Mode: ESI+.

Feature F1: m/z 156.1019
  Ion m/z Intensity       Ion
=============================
  58.0654        38 C3H8N+ (loss of C5H6O2)
  69.0701         7 C5H9+ (loss of C3H5NO2)
  83.0493         3 C5H7O+ (loss of C3H7NO)
  93.0701         2 C7H9+ (loss of CH5NO2)
  95.0857         8 C7H11+ (loss of CH3NO2)
  97.0650         5 C6H9O+ (loss of C2H5NO)
 110.0602         3 C6H8NO+ (loss of C2H6O)
 110.0715         2
 110.0966         3 C7H12N+ (loss of CH2O2)
 111.0806         4 C7H11O+ (loss of CH3NO)
 124.0758         2 C7H10NO+ (loss of CH4O)
 126.0915         5 C7H12NO+ (loss of CH2O)
 128.1072         4 C7H14NO+ (loss of CO)
 138.0916         7 C8H12NO+ (loss of H2O)
 139.0756        14 C8H11O2+ (loss of NH3)
 156.1022       100 C8H14NO2+ (precursor)
-> Ion formula C8H14NO2+; adduct and structure open. Confidence 0.99. It comes off at 12.3 min.

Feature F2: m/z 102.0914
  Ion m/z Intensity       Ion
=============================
  56.0498         1 C3H6N+ (loss of C2H6O)
  57.0701         3 C4H9+ (loss of CH3NO)
  58.0654        20 C3H8N+ (loss of C2H4O)
  72.0808         1 C4H10N+ (loss of CH2O)
  74.0601         4 C3H8NO+ (loss of C2H4)
  74.0965         8 C4H12N+ (loss of CO)
  84.0445         1
  84.0808         1 C5H10N+ (loss of H2O)
  85.0286         1
 102.0915       100 C5H12NO+ (precursor)
-> Ion formula C5H12NO+; adduct and structure open. Confidence 1.00. It comes off at 12.2 min.

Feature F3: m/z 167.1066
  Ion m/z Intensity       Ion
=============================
  79.0543         6 C6H7+ (loss of C4H8O2)
  81.0700         7 C6H9+ (loss of C4H6O2)
  83.0856         5 C6H11+ (loss of C4H4O2)
  84.9599        44
  93.0701        13 C7H9+ (loss of C3H6O2)
  97.0650         5 C6H9O+ (loss of C4H6O)
 102.9148         5
 102.9709         7
 107.0492         5 C7H7O+ (loss of C3H8O)
 107.0858        41 C8H11+ (loss of C2H4O2)
 109.0651        13 C7H9O+ (loss of C3H6O)
 116.9859         5
 121.0166         5
 121.0651         7 C8H9O+ (loss of C2H6O)
 121.1014        45 C9H13+ (loss of CH2O2)
 123.0806         9 C8H11O+ (loss of C2H4O)
 125.0599         7 C7H9O2+ (loss of C3H6)
 125.0963        12 C8H13O+ (loss of C2H2O)
 126.0916        13
 131.0859         6 C10H11+ (loss of 2 H2O)
 139.0755         6 C8H11O2+ (loss of C2H4)
 139.1120         7 C9H15O+ (loss of CO)
 149.0236        11
 149.0601        10
 149.0964        40 C10H13O+ (loss of H2O)
 152.9517        12
 154.9673         5
 167.1069       100 C10H15O2+ (precursor)
-> Ion formula C10H15O2+; adduct and structure open. Confidence 1.00. It comes off at 12.4 min.

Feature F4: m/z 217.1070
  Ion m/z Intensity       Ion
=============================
  83.0492         4  C5H7O+
  83.0857         3  C6H11+
  85.0649         3  C5H9O+
 101.0600         3 C5H9O2+
 111.0443        16 C6H7O2+
 129.0547         5 C6H9O3+ (loss of C4H8O2)
 143.0023         3
 155.0705        72 C8H11O3+ (loss of C2H6O2)
 157.0180        13
 171.1171         3
 173.0812        17 C8H13O4+ (loss of C2H4O)
 175.1118         3
 199.0965         3 C10H15O4+ (loss of H2O)
 199.1121         3
 217.1060       100 C10H17O5+ (precursor)
-> C10H17O5+; most likely C10H16O5 as [M+H]+. No structure assigned. Confidence 0.81. It comes off at 12.3 min.
Chance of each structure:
- Lactone G (AA-DEG), O=C1CCCCC(=O)OCCOCCO1 as [M+H]+, p=0.21
- bis(2-hydroxyethyl) hexanedioate, O=C(CCCCC(=O)OCCO)OCCO as [M+H-H2O]+, p=0.06
- not listed, p=0.73

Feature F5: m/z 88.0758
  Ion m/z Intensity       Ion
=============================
  56.0498         2 C3H6N+ (loss of CH4O)
  58.0654         5 C3H8N+ (loss of CH2O)
  60.0810        15 C3H10N+ (loss of CO)
  70.0653        27 C4H8N+ (loss of H2O)
  71.0493         1 C4H7O+ (loss of NH3)
  72.9982         4
  88.0759       100 C4H10NO+ (precursor)
-> C4H10NO+; most likely C4H9NO as [M+H]+. No structure assigned. Confidence 0.79. It comes off at 12.4 min.
Chance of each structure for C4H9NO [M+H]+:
- 2-methylazetidin-2-ol, CC1(O)CCN1, p=0.04
- 3-aminobut-3-en-2-ol, C=C(N)C(C)O, p=0.04
- 1-imino-2-methylpropan-2-ol, CC(C)(O)C=N, p=0.03
- not listed, p=0.89

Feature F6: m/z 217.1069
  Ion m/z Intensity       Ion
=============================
  83.0493         5  C5H7O+
  83.0856         4  C6H11+
  85.0649         4  C5H9O+
 101.0599         4 C5H9O2+
 111.0442        19 C6H7O2+
 129.0548         6 C6H9O3+ (loss of C4H8O2)
 143.0022         4
 155.0704        75 C8H11O3+ (loss of C2H6O2)
 157.0179        13
 170.9770         5
 173.0811        18 C8H13O4+ (loss of C2H4O)
 199.1125         3
 217.1060       100 C10H17O5+ (precursor)
-> C10H17O5+; most likely C10H16O5 as [M+H]+. No structure assigned. Confidence 0.80. It comes off at 11.9 min.
Chance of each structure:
- Lactone G (AA-DEG), O=C1CCCCC(=O)OCCOCCO1 as [M+H]+, p=0.21
- bis(2-hydroxyethyl) hexanedioate, O=C(CCCCC(=O)OCCO)OCCO as [M+H-H2O]+, p=0.06
- not listed, p=0.73

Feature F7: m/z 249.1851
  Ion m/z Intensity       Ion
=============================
  59.0493         5  C3H7O+
  69.0699         5   C5H9+
  85.0648         5  C5H9O+
  99.0804         6 C6H11O+
 107.0855         5  C8H11+
 119.0859         7  C9H11+
 121.1013         8  C9H13+
 133.1015        12 C10H13+
 147.1173         6 C11H15+
 151.1118         5 C10H15O+ (loss of C6H10O)
 161.0965        31 C11H13O+ (loss of C5H12O)
 165.1278        10 C11H17O+ (loss of C5H8O)
 173.1323         6 C13H17+ (loss of C3H8O2)
 175.1122         8 C12H15O+ (loss of C4H10O)
 175.1483         8 C13H19+ (loss of C3H6O2)
 185.1327         5 C14H17+ (loss of C2H8O2)
 189.1277        10 C13H17O+ (loss of C3H8O)
 189.1641        14 C14H21+ (loss of C2H4O2)
 191.1434        11 C13H19O+ (loss of C3H6O)
 193.1221         5 C12H17O2+ (loss of C4H8)
 203.1429         5 C14H19O+ (loss of C2H6O)
 207.1742         5 C14H23O+ (loss of C2H2O)
 213.1644         7 C16H21+ (loss of 2 H2O)
 231.1013         5
 231.1128         9
 231.1491        11
 231.1747       100 C16H23O+ (loss of H2O)
 249.1845        74 C16H25O2+ (precursor)
-> C16H25O2+; most likely C16H24O2 as [M+H]+. No structure assigned. Confidence 0.78. It comes off at 11.6 min.

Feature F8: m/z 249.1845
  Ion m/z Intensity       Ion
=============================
  59.0494         5  C3H7O+
  69.0699         6   C5H9+
  85.0648         5  C5H9O+
  99.0806         7 C6H11O+
 119.0859         7  C9H11+
 121.1011         6  C9H13+
 133.1013        12 C10H13+
 147.1170        10 C11H15+
 151.1116         6 C10H15O+ (loss of C6H10O)
 161.0964        33 C11H13O+ (loss of C5H12O)
 165.1278        12 C11H17O+ (loss of C5H8O)
 167.1065         7 C10H15O2+ (loss of C6H10)
 173.1326         5 C13H17+ (loss of C3H8O2)
 175.1120         9 C12H15O+ (loss of C4H10O)
 175.1483        10 C13H19+ (loss of C3H6O2)
 189.0912         7
 189.1277        11 C13H17O+ (loss of C3H8O)
 189.1640        15 C14H21+ (loss of C2H4O2)
 191.1433        10 C13H19O+ (loss of C3H6O)
 193.1222         5 C12H17O2+ (loss of C4H8)
 203.1427         5 C14H19O+ (loss of C2H6O)
 207.1743         5 C14H23O+ (loss of C2H2O)
 213.1636         7 C16H21+ (loss of 2 H2O)
 231.1013         6
 231.1132         6
 231.1374         7
 231.1746       100 C16H23O+ (loss of H2O)
 249.1845        73 C16H25O2+ (precursor)
-> C16H25O2+; most likely C16H24O2 as [M+H]+. No structure assigned. Confidence 0.79. It comes off at 11.8 min.

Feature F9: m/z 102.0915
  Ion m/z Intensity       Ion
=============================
  56.0497         1 C3H6N+ (loss of C2H6O)
  57.0702         3 C4H9+ (loss of CH3NO)
  58.0654        18 C3H8N+ (loss of C2H4O)
  72.0810         1 C4H10N+ (loss of CH2O)
  74.0238         1
  74.0602         4 C3H8NO+ (loss of C2H4)
  74.0966         7 C4H12N+ (loss of CO)
  84.0810         1 C5H10N+ (loss of H2O)
  85.0285         1
 102.0916       100 C5H12NO+ (precursor)
-> Ion formula C5H12NO+; adduct and structure open. Confidence 1.00. It comes off at 12.0 min.

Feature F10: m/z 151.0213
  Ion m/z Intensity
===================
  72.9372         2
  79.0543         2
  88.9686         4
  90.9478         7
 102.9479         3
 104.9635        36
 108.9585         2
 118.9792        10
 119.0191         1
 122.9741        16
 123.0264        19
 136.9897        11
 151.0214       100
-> Unassigned. It comes off at 11.8 min.

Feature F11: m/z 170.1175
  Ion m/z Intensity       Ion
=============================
  58.0654         2  C3H8N+
  69.0700         2   C5H9+
  79.0213         2
  85.0650         5 C5H9O+ (loss of C4H7NO)
  92.0496         2 C6H6N+ (loss of C3H10O2)
  93.0572         2
  93.0701         2 C7H9+ (loss of C2H7NO2)
  95.0858         9 C7H11+ (loss of C2H5NO2)
  97.0650         4 C6H9O+ (loss of C3H7NO)
 110.0603        12 C6H8NO+ (loss of C3H8O)
 110.0967         7 C7H12N+ (loss of C2H4O2)
 112.0758         2 C6H10NO+ (loss of C3H6O)
 113.0964         2 C7H13O+ (loss of C2H3NO)
 124.0761         2 C7H10NO+ (loss of C2H6O)
 125.0963         2 C8H13O+ (loss of CH3NO)
 127.1121         6 C8H15O+ (loss of HNCO)
 137.9545         2
 138.0916        39 C8H12NO+ (loss of CH4O)
 140.1072        12 C8H14NO+ (loss of CH2O)
 142.1230         2 C8H16NO+ (loss of CO)
 152.1073        11 C9H14NO+ (loss of H2O)
 155.9652         2
 170.1178       100 C9H16NO2+ (precursor)
-> Ion formula C9H16NO2+; adduct and structure open. Confidence 1.00. It comes off at 12.3 min.

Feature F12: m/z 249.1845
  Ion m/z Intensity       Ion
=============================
  59.0494         9  C3H7O+
  99.0805         7 C6H11O+
 119.0856         7  C9H11+
 121.1014         9  C9H13+
 124.0759        19
 133.1014        12 C10H13+
 147.1168         8 C11H15+
 151.1116         8 C10H15O+ (loss of C6H10O)
 161.0964        39 C11H13O+ (loss of C5H12O)
 165.1277        12 C11H17O+ (loss of C5H8O)
 171.1170         5 C13H15+ (loss of C3H10O2)
 173.1327         6 C13H17+ (loss of C3H8O2)
 175.1121        12 C12H15O+ (loss of C4H10O)
 175.1488         9 C13H19+ (loss of C3H6O2)
 185.1322         6 C14H17+ (loss of C2H8O2)
 189.0909         7
 189.1278        14 C13H17O+ (loss of C3H8O)
 189.1639        15 C14H21+ (loss of C2H4O2)
 191.1435        11 C13H19O+ (loss of C3H6O)
 203.0816         7
 203.1069        11
 203.1433        10 C14H19O+ (loss of C2H6O)
 213.1636         6 C16H21+ (loss of 2 H2O)
 231.0765         8
 231.1013        10
 231.1377        11
 231.1747       100 C16H23O+ (loss of H2O)
 249.1844        73 C16H25O2+ (precursor)
-> C16H25O2+; most likely C16H24O2 as [M+H]+. No structure assigned. Confidence 0.77. It comes off at 12.3 min.

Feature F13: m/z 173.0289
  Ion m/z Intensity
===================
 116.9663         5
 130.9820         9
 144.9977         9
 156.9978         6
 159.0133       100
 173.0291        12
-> No confident match or formula. It comes off at 12.3 min.

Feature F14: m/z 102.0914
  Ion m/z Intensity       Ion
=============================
  56.0498         1 C3H6N+ (loss of C2H6O)
  57.0702         3 C4H9+ (loss of CH3NO)
  58.0654        18 C3H8N+ (loss of C2H4O)
  72.0810         1 C4H10N+ (loss of CH2O)
  74.0238         1
  74.0601         4 C3H8NO+ (loss of C2H4)
  74.0965         6 C4H12N+ (loss of CO)
  84.0809         1 C5H10N+ (loss of H2O)
  85.0286         1
 102.0915       100 C5H12NO+ (precursor)
-> Ion formula C5H12NO+; adduct and structure open. Confidence 1.00. It comes off at 11.6 min.

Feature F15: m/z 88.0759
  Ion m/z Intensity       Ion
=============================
  56.0498         3 C3H6N+ (loss of CH4O)
  58.0654         4 C3H8N+ (loss of CH2O)
  60.0446         1 C2H6NO+ (loss of C2H4)
  60.0811        12 C3H10N+ (loss of CO)
  70.0653        25 C4H8N+ (loss of H2O)
  71.0493         1 C4H7O+ (loss of NH3)
  72.9983         5
  88.0759       100 C4H10NO+ (precursor)
-> C4H10NO+; most likely C4H9NO as [M+H]+. No structure assigned. Confidence 1.00. It comes off at 11.6 min.
Chance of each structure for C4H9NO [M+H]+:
- 2-(1-Aziridinyl)ethanol, OCCN1CC1, p=0.16
- butanal oxime, CCCC=NO, p=0.03
- N-propylformamide, CCCNC=O, p=0.03
- not listed, p=0.78

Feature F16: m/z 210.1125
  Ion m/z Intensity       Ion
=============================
  61.0109         6
  62.0188         5
  90.9479         5
  95.0857         7  C7H11+
 105.0702         5   C8H9+
 124.0759        24 C7H10NO+ (loss of C4H6O2)
 128.1070        15 C7H14NO+ (loss of C4H2O2)
 140.1072        48 C8H14NO+ (loss of C3H2O2)
 150.0921         4 C9H12NO+ (loss of C2H4O2)
 150.9515         9
 151.9593         6
 162.9514         6
 164.1073        66 C10H14NO+ (loss of CH2O2)
 165.9379         4
 168.1020         7 C9H14NO2+ (loss of C2H2O)
 168.9619         4
 178.0503         6
 178.0871         4 C10H12NO2+ (loss of CH4O)
 180.9620        10
 182.1181        11 C10H16NO2+ (loss of CO)
 192.0658         9
 192.1022       100 C11H14NO2+ (loss of H2O)
 192.1384         7
 210.1125        97 C11H16NO3+ (precursor)
-> C11H16NO3+; most likely C11H15NO3 as [M+H]+. No structure assigned. Confidence 0.82. It comes off at 12.5 min.

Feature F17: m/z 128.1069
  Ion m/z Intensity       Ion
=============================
  51.0254         1
  55.0545         4 C4H7+ (loss of C3H7NO)
  58.0291         6 C2H4NO+ (loss of C5H10)
  58.0655         1 C3H8N+ (loss of C4H6O)
  69.0336         4 C4H5O+ (loss of C3H9N)
  69.0701         3 C5H9+ (loss of C2H5NO)
  71.0494         1 C4H7O+ (loss of C3H7N)
  71.0856         1 C5H11+ (loss of C2H3NO)
  72.0445         2 C3H6NO+ (loss of C4H8)
  72.0810         2 C4H10N+ (loss of C3H4O)
  77.9292         1
  79.8836         1
  82.0653         4 C5H8N+ (loss of C2H6O)
  83.0857         9 C6H11+ (loss of CH3NO)
  84.0809         1 C5H10N+ (loss of C2H4O)
  86.0601         2 C4H8NO+ (loss of C3H6)
  86.0967         6 C5H12N+ (loss of C2H2O)
 100.0759         4 C5H10NO+ (loss of C2H4)
 110.0604         1
 110.0965         2 C7H12N+ (loss of H2O)
 111.0444         1
 111.0807         1 C7H11O+ (loss of NH3)
 128.1072       100 C7H14NO+ (precursor)
-> Ion formula C7H14NO+; adduct and structure open. Confidence 1.00. It comes off at 12.3 min.

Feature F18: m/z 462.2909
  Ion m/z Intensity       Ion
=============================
  57.0338         5  C3H5O+
  87.0443        15 C4H7O2+
  89.0599        81 C4H9O2+
 101.0599        13 C5H9O2+
 133.0862       100 C6H13O3+
 145.0862        20 C7H13O3+
 177.1127         6 C8H17O4+
 189.1123         4 C9H17O4+
-> C19H44NO11+; most likely C19H40O11 as [M+NH4]+. No structure assigned. Confidence 0.99. It comes off at 11.8 min.
Chance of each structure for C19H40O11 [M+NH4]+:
- OCCOCCOCCOCCOCC(O)COCCOCCOCCOCCO (in silico), p=0.06
- OCCOCCOCCOCCOCCOCC(O)COCCOCCOCCO (in silico), p=0.05
- not listed, p=0.89

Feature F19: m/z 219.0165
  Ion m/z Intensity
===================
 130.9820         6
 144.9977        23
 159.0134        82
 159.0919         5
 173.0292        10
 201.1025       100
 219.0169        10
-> No confident match or formula. It comes off at 12.3 min.

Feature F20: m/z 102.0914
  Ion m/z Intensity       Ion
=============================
  56.0498         1 C3H6N+ (loss of C2H6O)
  57.0702         3 C4H9+ (loss of CH3NO)
  58.0654        17 C3H8N+ (loss of C2H4O)
  72.0809         1 C4H10N+ (loss of CH2O)
  74.0238         1
  74.0602         5 C3H8NO+ (loss of C2H4)
  74.0966         7 C4H12N+ (loss of CO)
  84.0809         2 C5H10N+ (loss of H2O)
  85.0286         1
 102.0916       100 C5H12NO+ (precursor)
-> Ion formula C5H12NO+; adduct and structure open. Confidence 1.00. It comes off at 12.4 min.

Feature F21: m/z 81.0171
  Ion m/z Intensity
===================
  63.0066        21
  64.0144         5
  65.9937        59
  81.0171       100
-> Not annotated. It comes off at 12.5 min.

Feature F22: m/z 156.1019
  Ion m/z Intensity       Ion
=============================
  58.0654        38 C3H8N+ (loss of C5H6O2)
  69.0700         9 C5H9+ (loss of C3H5NO2)
  72.0444         3 C3H6NO+ (loss of C5H8O)
  83.0493         3 C5H7O+ (loss of C3H7NO)
  92.0496         2 C6H6N+ (loss of C2H8O2)
  93.0700         2 C7H9+ (loss of CH5NO2)
  95.0857         7 C7H11+ (loss of CH3NO2)
  96.0809         2 C6H10N+ (loss of C2H4O2)
  97.0650         5 C6H9O+ (loss of C2H5NO)
  98.0966         2 C6H12N+ (loss of C2H2O2)
 108.0445         2 C6H6NO+ (loss of C2H8O)
 109.9672         2
 110.0604         4 C6H8NO+ (loss of C2H6O)
 110.0714         3
 110.0967         3 C7H12N+ (loss of CH2O2)
 111.0806         2 C7H11O+ (loss of CH3NO)
 124.0759         4 C7H10NO+ (loss of CH4O)
 126.0915         4 C7H12NO+ (loss of CH2O)
 128.1072         6 C7H14NO+ (loss of CO)
 138.0917         8 C8H12NO+ (loss of H2O)
 139.0754         4 C8H11O2+ (loss of NH3)
 156.1022       100 C8H14NO2+ (precursor)
-> Ion formula C8H14NO2+; adduct and structure open. Confidence 0.99. It comes off at 12.1 min.

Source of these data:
Acquired on: Q Exactive HF
Preparation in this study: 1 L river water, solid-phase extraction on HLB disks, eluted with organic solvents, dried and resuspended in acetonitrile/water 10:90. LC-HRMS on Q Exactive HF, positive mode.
Sample metadata: extract: solid-phase extraction (HLB disk), acetonitrile/water 10:90; setting: river, Luxembourg monitoring; material: river surface water; method: LC-HRMS Q Exactive HF, positive mode
Study: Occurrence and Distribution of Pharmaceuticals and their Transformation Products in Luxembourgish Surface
